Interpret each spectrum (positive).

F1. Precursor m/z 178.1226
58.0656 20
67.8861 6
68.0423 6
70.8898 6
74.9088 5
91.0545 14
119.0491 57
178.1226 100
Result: Ion formula C11H16NO+; adduct and structure open. Confidence 1.00. Retention time: 1.0 min.
Ranked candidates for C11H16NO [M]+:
(3-formylphenyl)methyl-trimethylazanium, C[N+](C)(C)Cc1cccc(C=O)c1: 34%
(2-formylphenyl)methyl-trimethylazanium, C[N+](C)(C)Cc1ccccc1C=O: 27%
trimethyl(phenacyl)azanium, C[N+](C)(C)CC(=O)c1ccccc1: 16%
(4-formylphenyl)methyl-trimethylazanium, C[N+](C)(C)Cc1ccc(C=O)cc1: 4%
other: 19%
Peaks:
58.0656 C3H8N+
91.0545 C7H7+ (loss of C4H9NO)
119.0491 C8H7O+ (loss of C3H9N)
178.1226 C11H16NO+ (precursor)

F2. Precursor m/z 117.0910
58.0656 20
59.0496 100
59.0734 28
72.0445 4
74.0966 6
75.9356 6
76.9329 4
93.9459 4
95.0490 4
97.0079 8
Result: Ion formula C6H13O2+; adduct and structure open. Confidence 0.95. Retention time: 4.4 min.
Peaks:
59.0496 C3H7O+ (loss of C3H6O)

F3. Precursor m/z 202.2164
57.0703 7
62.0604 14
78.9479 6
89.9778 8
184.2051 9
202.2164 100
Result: Ion formula C12H28NO+; adduct and structure open. Confidence 0.98. Retention time: 4.4 min.
Peaks:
57.0703 C4H9+
62.0604 C2H8NO+
184.2051 C12H26N+ (loss of H2O)
202.2164 C12H28NO+ (precursor)

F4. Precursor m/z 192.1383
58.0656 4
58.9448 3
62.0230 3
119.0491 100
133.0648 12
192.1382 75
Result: Ion formula C12H18NO+; adduct and structure open. Confidence 1.00. Retention time: 4.5 min.
Peaks:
58.0656 C3H8N+
119.0491 C8H7O+ (loss of C4H11N)
133.0648 C9H9O+ (loss of C3H9N)
192.1382 C12H18NO+ (precursor)

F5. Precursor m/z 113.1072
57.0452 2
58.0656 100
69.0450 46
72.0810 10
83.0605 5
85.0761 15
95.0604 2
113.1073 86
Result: Likely formula C6H12N2 ([M+H]+, ion C6H13N2+). Class: Organonitrogen compounds. Confidence 0.81. Retention time: 11.7 min.
Ranked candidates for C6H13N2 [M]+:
cyanomethyl-ethyl-dimethylazanium, CC[N+](C)(C)CC#N: 15%
other: 85%
Peaks:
58.0656 C3H8N+ (loss of C3H5N)
69.0450 C3H5N2+ (loss of C3H8)
72.0810 C4H10N+ (loss of C2H3N)
83.0605 C4H7N2+ (loss of C2H6)
85.0761 C4H9N2+ (loss of C2H4)
113.1073 C6H13N2+ (precursor)

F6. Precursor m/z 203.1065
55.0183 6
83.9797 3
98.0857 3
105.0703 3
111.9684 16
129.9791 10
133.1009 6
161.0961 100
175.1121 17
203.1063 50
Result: Ion formula C13H15O2+; adduct and structure open. Confidence 1.00. Retention time: 6.4 min.
Peaks:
55.0183 C3H3O+
133.1009 C10H13+ (loss of C3H2O2)
161.0961 C11H13O+ (loss of C2H2O)
175.1121 C12H15O+ (loss of CO)
203.1063 C13H15O2+ (precursor)

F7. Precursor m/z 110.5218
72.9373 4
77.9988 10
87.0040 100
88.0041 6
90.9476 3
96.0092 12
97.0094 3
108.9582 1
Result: No confident match or formula. Retention time: 7.2 min.

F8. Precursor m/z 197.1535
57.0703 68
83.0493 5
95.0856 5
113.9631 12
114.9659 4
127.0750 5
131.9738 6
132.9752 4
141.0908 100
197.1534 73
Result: Likely formula C12H20O2 ([M+H]+, ion C12H21O2+). Confidence 0.96. Retention time: 5.8 min.
Ranked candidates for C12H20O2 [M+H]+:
2-tert-butyl-5,5-dimethylcyclohexane-1,3-dione, CC1(C)CC(=O)C(C(C)(C)C)C(=O)C1: 44%
5,5-dimethyl-3-(2-methylpropoxy)cyclohex-2-en-1-one, CC(C)COC1=CC(=O)CC(C)(C)C1: 6%
other: 50%
Peaks:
57.0703 C4H9+
83.0493 C5H7O+
95.0856 C7H11+
127.0750 C7H11O2+ (loss of C5H10)
141.0908 C8H13O2+ (loss of C4H8)
197.1534 C12H21O2+ (precursor)

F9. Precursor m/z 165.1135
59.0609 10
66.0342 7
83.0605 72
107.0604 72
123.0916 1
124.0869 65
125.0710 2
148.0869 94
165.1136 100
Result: Ion formula C8H13N4+; adduct and structure open. Confidence 1.00. Retention time: 11.8 min.
Peaks:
59.0609 C2H7N2+
66.0342 C4H4N+ (loss of C4H9N3)
83.0605 C4H7N2+ (loss of C4H6N2)
107.0604 C6H7N2+ (loss of C2H6N2)
124.0869 C6H10N3+ (loss of C2H3N)
148.0869 C8H10N3+ (loss of NH3)
165.1136 C8H13N4+ (precursor)

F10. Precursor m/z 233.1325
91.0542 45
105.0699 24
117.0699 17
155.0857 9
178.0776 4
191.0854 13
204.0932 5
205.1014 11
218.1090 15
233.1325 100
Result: Ion formula C18H17+; adduct and structure open. Confidence 1.00. Retention time: 4.4 min.
Peaks:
91.0542 C7H7+
105.0699 C8H9+
117.0699 C9H9+
155.0857 C12H11+ (loss of C6H6)
191.0854 C15H11+ (loss of C3H6)
204.0932 C16H12+•
205.1014 C16H13+ (loss of C2H4)
218.1090 C17H14+•
233.1325 C18H17+ (precursor)

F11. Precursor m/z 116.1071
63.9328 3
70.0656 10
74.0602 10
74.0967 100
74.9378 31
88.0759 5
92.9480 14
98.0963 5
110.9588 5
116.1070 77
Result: Ion formula C6H14NO+; adduct and structure open. Confidence 1.00. Retention time: 7.8 min.
Peaks:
70.0656 C4H8N+ (loss of C2H6O)
74.0602 C3H8NO+ (loss of C3H6)
74.0967 C4H12N+ (loss of C2H2O)
88.0759 C4H10NO+ (loss of C2H4)
98.0963 C6H12N+ (loss of H2O)
116.1070 C6H14NO+ (precursor)

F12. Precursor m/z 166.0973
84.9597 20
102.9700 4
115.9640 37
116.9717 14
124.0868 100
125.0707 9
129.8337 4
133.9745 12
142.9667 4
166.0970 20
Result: Likely formula C8H11N3O ([M+H]+, ion C8H12N3O+). Confidence 0.91. Retention time: 7.7 min.
Peaks:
124.0868 C6H10N3+ (loss of C2H2O)
125.0707 C6H9N2O+ (loss of C2H3N)
166.0970 C8H12N3O+ (precursor)

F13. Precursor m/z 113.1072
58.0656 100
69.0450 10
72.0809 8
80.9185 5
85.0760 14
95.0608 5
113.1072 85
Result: Likely formula C6H12N2 ([M+H]+, ion C6H13N2+). Class: Organonitrogen compounds. Confidence 0.80. Retention time: 9.2 min.
Ranked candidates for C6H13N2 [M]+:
cyanomethyl-ethyl-dimethylazanium, CC[N+](C)(C)CC#N: 15%
other: 85%
Peaks:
58.0656 C3H8N+ (loss of C3H5N)
69.0450 C3H5N2+ (loss of C3H8)
72.0809 C4H10N+ (loss of C2H3N)
85.0760 C4H9N2+ (loss of C2H4)
113.1072 C6H13N2+ (precursor)

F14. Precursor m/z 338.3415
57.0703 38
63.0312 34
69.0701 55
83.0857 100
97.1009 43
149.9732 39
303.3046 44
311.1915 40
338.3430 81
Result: Ion formula C22H44NO+; adduct and structure open. Confidence 0.98. Retention time: 9.3 min.
Peaks:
57.0703 C4H9+
69.0701 C5H9+
83.0857 C6H11+
97.1009 C7H13+
303.3046 C22H39+ (loss of H2O + NH3)
338.3430 C22H44NO+ (precursor)

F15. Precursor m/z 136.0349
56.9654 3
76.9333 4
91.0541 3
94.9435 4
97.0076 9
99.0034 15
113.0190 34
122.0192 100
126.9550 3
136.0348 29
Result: No annotation. Retention time: 0.3 min.

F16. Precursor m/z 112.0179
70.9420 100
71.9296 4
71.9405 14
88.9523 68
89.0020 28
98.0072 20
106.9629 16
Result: No annotation. Retention time: 5.2 min.

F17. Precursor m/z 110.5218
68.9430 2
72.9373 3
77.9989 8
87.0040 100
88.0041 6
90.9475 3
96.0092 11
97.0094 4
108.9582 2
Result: No confident match or formula. Retention time: 5.4 min.

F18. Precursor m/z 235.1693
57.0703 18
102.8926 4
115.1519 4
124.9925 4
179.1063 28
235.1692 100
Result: Likely formula C15H22O2 ([M+H]+, ion C15H23O2+). Confidence 0.91. Retention time: 6.3 min.
Ranked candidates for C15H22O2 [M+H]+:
3,5-Ditert-butyl-4-hydroxybenzaldehyde, CC(C)(C)c1cc(C=O)cc(C(C)(C)C)c1O: 30%
3,5-Di-tert-butylsalicylaldehyde, CC(C)(C)c1cc(C=O)c(O)c(C(C)(C)C)c1: 6%
butan-2-yl 4-tert-butylbenzoate, CCC(C)OC(=O)c1ccc(C(C)(C)C)cc1: 3%
other: 61%
Peaks:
57.0703 C4H9+
179.1063 C11H15O2+ (loss of C4H8)
235.1692 C15H23O2+ (precursor)

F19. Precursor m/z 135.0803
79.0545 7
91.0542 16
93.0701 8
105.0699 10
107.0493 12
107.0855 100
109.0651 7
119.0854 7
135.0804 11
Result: Ion formula C9H11O+; adduct and structure open. Class: Benzene and substituted derivatives. Confidence 1.00. Retention time: 5.6 min.
Peaks:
79.0545 C6H7+ (loss of C3H4O)
91.0542 C7H7+ (loss of C2H4O)
93.0701 C7H9+ (loss of C2H2O)
105.0699 C8H9+ (loss of CH2O)
107.0493 C7H7O+ (loss of C2H4)
107.0855 C8H11+ (loss of CO)
109.0651 C7H9O+ (loss of C2H2)
135.0804 C9H11O+ (precursor)

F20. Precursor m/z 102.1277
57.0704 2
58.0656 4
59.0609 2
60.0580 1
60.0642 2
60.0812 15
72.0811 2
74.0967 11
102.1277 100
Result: Ion formula C6H16N+; adduct and structure open. Class: Organonitrogen compounds. Confidence 1.00. Retention time: 11.8 min.
Peaks:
57.0704 C4H9+ (loss of C2H7N)
58.0656 C3H8N+ (loss of C3H8)
60.0812 C3H10N+ (loss of C3H6)
72.0811 C4H10N+ (loss of C2H6)
74.0967 C4H12N+ (loss of C2H4)
102.1277 C6H16N+ (precursor)

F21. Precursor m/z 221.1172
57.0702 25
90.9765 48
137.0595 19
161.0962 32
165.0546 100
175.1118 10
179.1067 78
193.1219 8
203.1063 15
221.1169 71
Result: Ion formula C13H17O3+; adduct and structure open. Confidence 1.00. Retention time: 6.4 min.
Peaks:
57.0702 C4H9+
137.0595 C8H9O2+ (loss of C5H8O)
161.0962 C11H13O+ (loss of C2H4O2)
165.0546 C9H9O3+ (loss of C4H8)
175.1118 C12H15O+ (loss of CH2O2)
179.1067 C11H15O2+ (loss of C2H2O)
193.1219 C12H17O2+ (loss of CO)
203.1063 C13H15O2+ (loss of H2O)
221.1169 C13H17O3+ (precursor)

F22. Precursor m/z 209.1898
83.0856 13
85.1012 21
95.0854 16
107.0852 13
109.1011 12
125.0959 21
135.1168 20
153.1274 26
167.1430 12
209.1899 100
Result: Ion formula C14H25O+; adduct and structure open. Confidence 1.00. Retention time: 5.3 min.
Ranked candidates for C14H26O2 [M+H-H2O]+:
2,4,7,9-Tetramethyl-5-decyne-4,7-diol, CC(C)CC(C)(O)C#CC(C)(O)CC(C)C: 30%
other: 70%
Peaks:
83.0856 C6H11+
85.1012 C6H13+
95.0854 C7H11+
107.0852 C8H11+
109.1011 C8H13+
125.0959 C8H13O+ (loss of C6H12)
135.1168 C10H15+ (loss of C4H10O)
153.1274 C10H17O+ (loss of C4H8)
167.1430 C11H19O+ (loss of C3H6)
209.1899 C14H25O+ (precursor)

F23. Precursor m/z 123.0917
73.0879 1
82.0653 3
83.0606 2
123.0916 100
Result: Ion formula C7H11N2+; adduct and structure open. Confidence 0.99. Retention time: 11.7 min.
Peaks:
82.0653 C5H8N+ (loss of C2H3N)
83.0606 C4H7N2+ (loss of C3H4)
123.0916 C7H11N2+ (precursor)

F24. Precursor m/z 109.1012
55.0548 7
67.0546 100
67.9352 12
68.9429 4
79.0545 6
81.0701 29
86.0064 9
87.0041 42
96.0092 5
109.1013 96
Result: Ion formula C8H13+; adduct and structure open. Confidence 1.00. Retention time: 3.9 min.
Peaks:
55.0548 C4H7+ (loss of C4H6)
67.0546 C5H7+ (loss of C3H6)
79.0545 C6H7+ (loss of C2H6)
81.0701 C6H9+ (loss of C2H4)
109.1013 C8H13+ (precursor)

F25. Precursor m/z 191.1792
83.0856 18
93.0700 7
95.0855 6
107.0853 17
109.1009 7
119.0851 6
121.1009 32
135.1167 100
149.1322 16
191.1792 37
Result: Ion formula C14H23+; adduct and structure open. Confidence 1.00. Retention time: 5.3 min.
Peaks:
83.0856 C6H11+
93.0700 C7H9+ (loss of C7H14)
95.0855 C7H11+ (loss of C7H12)
107.0853 C8H11+ (loss of C6H12)
109.1009 C8H13+ (loss of C6H10)
119.0851 C9H11+ (loss of C5H12)
121.1009 C9H13+ (loss of C5H10)
135.1167 C10H15+ (loss of C4H8)
149.1322 C11H17+ (loss of C3H6)
191.1792 C14H23+ (precursor)

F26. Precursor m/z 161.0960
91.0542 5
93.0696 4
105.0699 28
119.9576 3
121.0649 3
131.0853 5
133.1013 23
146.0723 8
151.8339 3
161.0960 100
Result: Ion formula C11H13O+; adduct and structure open. Confidence 1.00. Retention time: 6.4 min.
Peaks:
91.0542 C7H7+ (loss of C4H6O)
93.0696 C7H9+ (loss of C4H4O)
105.0699 C8H9+ (loss of C3H4O)
121.0649 C8H9O+ (loss of C3H4)
131.0853 C10H11+ (loss of CH2O)
133.1013 C10H13+ (loss of CO)
146.0723 C10H10O+•
161.0960 C11H13O+ (precursor)

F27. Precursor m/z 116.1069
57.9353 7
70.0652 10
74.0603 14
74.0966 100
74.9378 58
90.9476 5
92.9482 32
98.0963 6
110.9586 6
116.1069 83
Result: Ion formula C6H14NO+; adduct and structure open. Confidence 1.00. Retention time: 7.4 min.
Peaks:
70.0652 C4H8N+ (loss of C2H6O)
74.0603 C3H8NO+ (loss of C3H6)
74.0966 C4H12N+ (loss of C2H2O)
98.0963 C6H12N+ (loss of H2O)
116.1069 C6H14NO+ (precursor)

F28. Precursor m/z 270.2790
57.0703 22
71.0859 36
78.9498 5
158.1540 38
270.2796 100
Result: Likely formula C17H35NO ([M+H]+, ion C17H36NO+). Confidence 0.97. Retention time: 7.9 min.
Ranked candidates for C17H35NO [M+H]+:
N,N-bis(2-ethylhexyl)formamide, CCCCC(CC)CN(C=O)CC(CC)CCCC: 28%
N,N-dioctylformamide, CCCCCCCCN(C=O)CCCCCCCC: 6%
N-octylnonanamide, CCCCCCCCNC(=O)CCCCCCCC: 4%
other: 62%
Peaks:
57.0703 C4H9+
71.0859 C5H11+
158.1540 C9H20NO+
270.2796 C17H36NO+ (precursor)

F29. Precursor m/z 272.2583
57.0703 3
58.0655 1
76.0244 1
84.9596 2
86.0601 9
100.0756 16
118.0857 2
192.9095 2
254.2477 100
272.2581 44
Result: Likely formula C16H33NO2 ([M+H]+, ion C16H34NO2+). Confidence 0.81. Retention time: 5.2 min.
Ranked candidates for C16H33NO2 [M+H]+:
CCCCCCCCCCCCN1CCOC(O)C1 (in silico): 11%
other: 89%
Peaks:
86.0601 C4H8NO+
100.0756 C5H10NO+
254.2477 C16H32NO+ (loss of H2O)
272.2581 C16H34NO2+ (precursor)

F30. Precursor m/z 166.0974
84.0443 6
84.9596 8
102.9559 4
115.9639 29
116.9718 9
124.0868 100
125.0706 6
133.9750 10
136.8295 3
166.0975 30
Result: Likely formula C8H11N3O ([M+H]+, ion C8H12N3O+). Confidence 0.91. Retention time: 8.1 min.
Peaks:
84.0443 C4H6NO+ (loss of C4H6N2)
124.0868 C6H10N3+ (loss of C2H2O)
125.0706 C6H9N2O+ (loss of C2H3N)
166.0975 C8H12N3O+ (precursor)

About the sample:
Acquired on: Q Exactive
Study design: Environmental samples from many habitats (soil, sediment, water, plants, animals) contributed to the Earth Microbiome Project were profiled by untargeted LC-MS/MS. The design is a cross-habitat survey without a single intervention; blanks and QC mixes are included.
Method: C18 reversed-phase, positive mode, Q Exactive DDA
Run type: blank
Data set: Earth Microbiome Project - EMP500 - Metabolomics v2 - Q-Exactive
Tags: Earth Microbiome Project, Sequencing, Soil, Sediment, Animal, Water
